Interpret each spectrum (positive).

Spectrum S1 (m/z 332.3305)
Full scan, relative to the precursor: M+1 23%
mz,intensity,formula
58.0650,39,C3H8N+
91.0541,100,C7H7+
240.2681,22,C16H34N+ (loss of C7H8)
332.3308,79,C23H42N+ precursor
Assignment: The ion is C23H42N+. Class: Benzene and substituted derivatives. Estimated probability 1.00. tR 456 s. Energy setting: 50.

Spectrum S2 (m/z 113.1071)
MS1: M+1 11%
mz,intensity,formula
42.0337,6,C2H4N+ (loss of C4H9N)
44.0492,5,C2H6N+ (loss of C4H7N)
70.0651,22,C4H8N+ (loss of C2H5N)
92.9529,4,
96.0808,23,C6H10N+ (loss of NH3)
113.1072,100,C6H13N2+ precursor
Assignment: The ion is C6H13N2+. Estimated probability 1.00. tR 453 s. Energy setting: 50.
Possible structures for C6H12N2 [M+H]+ (probability): 2,4,5-trimethyl-2,3-dihydro-1H-imidazole, CC1=C(C)NC(C)N1 0.05; 5,6-dimethyl-1,2,3,6-tetrahydropyrazine, CC1=NCCNC1C 0.05; 1,2,3,6,7,8-hexahydro-1,4-diazocine, C1=NCCNCCC1 0.05; 1-[(2R)-pyrrolidin-2-yl]ethanimine, CC(=N)C1CCCN1 0.03; none of these 0.82

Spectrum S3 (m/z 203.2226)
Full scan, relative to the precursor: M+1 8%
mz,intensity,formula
49.0554,8,
58.0652,20,C3H8N+ (loss of C7H19N3)
72.0809,16,C4H10N+ (loss of C6H17N3)
84.0808,37,C5H10N+ (loss of C5H17N3)
112.1120,100,
129.1385,58,C7H17N2+ (piece *CCCCNCCCN)
Assignment: [M+H]+, C10H26N4, C(CN)CNCCCCNCCCN, Spermine [level 2]. Class: Organic nitrogen compounds / Organonitrogen compounds. tR 453 s. Energy setting: 50.

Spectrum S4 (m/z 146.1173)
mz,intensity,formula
58.0651,9,C3H8N+ (loss of C4H8O2)
60.0808,4,C3H10N+ (loss of C4H6O2)
72.0807,100,C4H10N+ (loss of C3H6O2)
75.0916,4,
84.0809,7,C5H10N+ (loss of C2H6O2)
87.0441,6,C4H7O2+ (loss of C3H9N)
112.1120,17,
129.1387,10,
146.1175,9,C7H16NO2+ precursor
Assignment: The ion is C7H16NO2+. Class: Carboxylic acids and derivatives. Estimated probability 1.00. tR 449 s. Energy setting: 50.

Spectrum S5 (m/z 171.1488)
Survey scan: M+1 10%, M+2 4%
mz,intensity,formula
46.0651,100,C2H8N+ (loss of C7H11NO)
72.0443,75,C3H6NO+ (loss of C6H13N)
88.9085,36,
101.0693,50,
129.0645,47,
145.8144,35,
171.1497,67,C9H19N2O+ precursor
Assignment: C9H19N2O+; most likely C9H18N2O as [M+H]+. No structure assigned. Class: Organic carbonic acids and derivatives. Estimated probability 0.93. tR 452 s. Energy setting: 50.
Possible structures for C9H18N2O [M+H]+ (probability): 3-Cyclohexyl-1,1-dimethylurea, CN(C)C(=O)NC1CCCCC1 0.50; none of these 0.50

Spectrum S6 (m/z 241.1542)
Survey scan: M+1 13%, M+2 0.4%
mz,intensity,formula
58.0650,27,C3H8N+ (loss of C9H13NO3)
70.0651,3,C4H8N+ (loss of C8H13NO3)
81.0332,1,
84.0806,11,C5H10N+ (loss of C7H11NO3)
98.0962,2,C6H12N+ (loss of C6H9NO3)
128.1068,4,C7H14NO+ (loss of C5H7NO2)
144.1020,1,C7H14NO2+ (loss of C5H7NO)
168.1023,1,
196.0966,6,C10H14NO3+ (loss of C2H7N)
241.1544,100,C12H21N2O3+ precursor
Assignment: The ion is C12H21N2O3+. Class: Carboxylic acids and derivatives. Estimated probability 1.00. tR 452 s. Energy setting: 50.
Possible structures (probability): N,N-dimethyl-prolyl-proline, C[N+]1(C)CCCC1C(=O)N1CCCC1C(=O)O as [M]+ 0.30; CN(C)CCC=CC(=O)N1CCCC1C(=O)O as [M+H]+ (in silico) 0.03; none of these 0.67

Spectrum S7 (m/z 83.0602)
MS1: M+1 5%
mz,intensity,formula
40.9080,3,
40.9868,3,
42.0338,100,C2H4N+ (loss of C2H3N)
83.0603,12,C4H7N2+ precursor
Assignment: The ion is C4H7N2+. Estimated probability 1.00. tR 453 s. Energy setting: 50.

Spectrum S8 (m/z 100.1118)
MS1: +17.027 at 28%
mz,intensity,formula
55.0542,28,C4H7+ (loss of C2H7N)
83.0853,17,C6H11+ (loss of NH3)
100.1120,100,C6H14N+ precursor
Assignment: The ion is C6H14N+. Estimated probability 1.00. tR 451 s. Energy setting: 50.

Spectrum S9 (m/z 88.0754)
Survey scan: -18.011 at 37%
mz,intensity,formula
43.0178,24,C2H3O+ (loss of C2H7N)
58.0214,11,
70.0649,61,C4H8N+ (loss of H2O)
88.0757,100,C4H10NO+ precursor
Assignment: C4H10NO+; most likely C4H9NO as [M+H]+. No structure assigned. Estimated probability 0.90. tR 451 s. Energy setting: 50.
Possible structures for C4H9NO [M+H]+ (probability): 3-aminobut-3-en-2-ol, C=C(N)C(C)O 0.10; 2-(1-Aziridinyl)ethanol, OCCN1CC1 0.06; (1-methylaziridin-2-yl)methanol, CN1CC1CO 0.04; none of these 0.80

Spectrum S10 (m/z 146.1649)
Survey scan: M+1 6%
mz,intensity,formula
58.0651,11,C3H8N+ (loss of C4H12N2)
72.0807,100,C4H10N+ (piece *CCCCN)
84.0809,6,
84.8726,5,
87.0441,7,
110.8900,4,
112.1122,18,
129.1386,8,C7H17N2+ (loss of NH3)
146.1655,5,C7H20N3+ precursor
Assignment: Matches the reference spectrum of spermidine. Formula C7H19N3, ion [M+H]+, structure NCCCCNCCCN. Belongs to Organic nitrogen compounds > Organonitrogen compounds. tR 452 s. Energy setting: 50.

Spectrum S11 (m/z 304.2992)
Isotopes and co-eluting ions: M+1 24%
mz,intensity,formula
54.0624,3,
58.0650,39,C3H8N+
91.0541,100,C7H7+
212.2366,20,C14H30N+ (loss of C7H8)
248.9048,3,
304.2995,62,C21H38N+ precursor
Assignment: The ion is C21H38N+. Class: Benzene and substituted derivatives. Estimated probability 1.00. tR 452 s. Energy setting: 50.

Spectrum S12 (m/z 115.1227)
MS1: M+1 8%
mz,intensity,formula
55.0542,29,C4H7+ (loss of C2H8N2)
69.9600,4,
70.0649,8,C4H8N+ (loss of C2H7N)
72.0807,100,C4H10N+ (loss of C2H5N)
87.0918,6,C4H11N2+ (loss of C2H4)
98.0966,4,C6H12N+ (loss of NH3)
115.1233,6,C6H15N2+ precursor
Assignment: C6H15N2+; most likely C6H14N2 as [M+H]+. No structure assigned. Estimated probability 0.74. tR 449 s. Energy setting: 50.
Possible structures for C6H14N2 [M+H]+ (probability): 2,4,5-trimethylimidazolidine, CC1NC(C)C(C)N1 0.05; 2-methyl-1,3-diazepane, CC1NCCCCN1 0.04; N'-ethenylbutane-1,4-diamine, C=CNCCCCN 0.04; 2-(aziridin-1-yl)-2-methylpropan-1-amine, CC(C)(CN)N1CC1 0.03; none of these 0.84

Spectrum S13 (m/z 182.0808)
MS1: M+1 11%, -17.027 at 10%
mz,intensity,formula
89.0501,14,
91.0543,46,C7H7+ (loss of C2H5NO3)
95.0492,16,C6H7O+ (loss of C3H5NO2)
119.0491,35,C8H7O+ (loss of CH5NO2)
123.0441,71,C7H7O2+ (loss of C2H5NO)
136.0754,100,C8H10NO+ (loss of CH2O2)
139.1225,20,
165.0547,30,C9H9O3+ (loss of NH3)
Assignment: C9H11NO3, seen as [M+H]+. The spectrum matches Tyrosine, O=C(O)C(N)Cc1ccc(O)cc1 (MSI level 2). Class: Carboxylic acids and derivatives. tR 449 s. Energy setting: 50.

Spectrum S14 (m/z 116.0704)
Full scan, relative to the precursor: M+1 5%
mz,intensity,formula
70.0650,100,C4H8N+ pyrrolinium (proline/pyrrolidine immonium)
72.0807,4,
73.0841,2,
116.0704,30,C5H10NO2+ precursor
Assignment: [M+H]+ of C5H9NO2: Proline, O=C(O)C1CCCN1. Class: Carboxylic acids and derivatives. Estimated probability 0.96. tR 450 s. Energy setting: 50.
Possible structures for C5H9NO2 [M+H]+ (probability): Proline, O=C(O)C1CCCN1 0.96; none of these 0.04

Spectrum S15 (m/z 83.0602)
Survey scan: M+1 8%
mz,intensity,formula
42.0338,100,C2H4N+ (loss of C2H3N)
56.9885,3,
60.9825,3,
83.0602,23,C4H7N2+ precursor
Assignment: The ion is C4H7N2+. Estimated probability 0.99. tR 449 s. Energy setting: 50.

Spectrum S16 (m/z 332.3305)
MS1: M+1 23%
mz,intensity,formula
58.0650,39,C3H8N+
91.0541,100,C7H7+
240.2682,21,C16H34N+ (loss of C7H8)
332.3307,74,C23H42N+ precursor
Assignment: The ion is C23H42N+. Class: Benzene and substituted derivatives. Estimated probability 1.00. tR 451 s. Energy setting: 50.

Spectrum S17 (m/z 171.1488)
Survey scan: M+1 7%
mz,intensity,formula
46.0651,100,C2H8N+ (loss of C7H11NO)
55.0540,51,C4H7+ (loss of C5H12N2O)
72.0444,83,C3H6NO+ (loss of C6H13N)
89.0707,69,C3H9N2O+ (loss of C6H10)
171.1485,69,C9H19N2O+ precursor
Assignment: C9H19N2O+; most likely C9H18N2O as [M+H]+. No structure assigned. Class: Organic carbonic acids and derivatives. Estimated probability 0.99. tR 456 s. Energy setting: 50.
Possible structures for C9H18N2O [M+H]+ (probability): 3-Cyclohexyl-1,1-dimethylurea, CN(C)C(=O)NC1CCCCC1 0.31; none of these 0.69

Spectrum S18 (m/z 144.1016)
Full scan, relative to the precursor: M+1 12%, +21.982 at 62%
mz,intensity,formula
40.0113,9,
58.0650,13,C3H8N+ (loss of C4H6O2)
72.0809,55,C4H10N+ (loss of C3H4O2)
85.0285,30,C4H5O2+ (loss of C3H9N)
97.0415,11,
98.0599,16,C5H8NO+ (loss of C2H6O)
144.1017,100,C7H14NO2+ precursor
Assignment: The ion is C7H14NO2+. Estimated probability 0.95. tR 449 s. Energy setting: 50.

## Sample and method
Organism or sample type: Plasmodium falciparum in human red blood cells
MS platform: Thermo Orbitrap Exploris 240
Time: 12 h
Health: infected
Dose: 41 µM
Strain: PfD7-GFP
Material: red blood cells
Sample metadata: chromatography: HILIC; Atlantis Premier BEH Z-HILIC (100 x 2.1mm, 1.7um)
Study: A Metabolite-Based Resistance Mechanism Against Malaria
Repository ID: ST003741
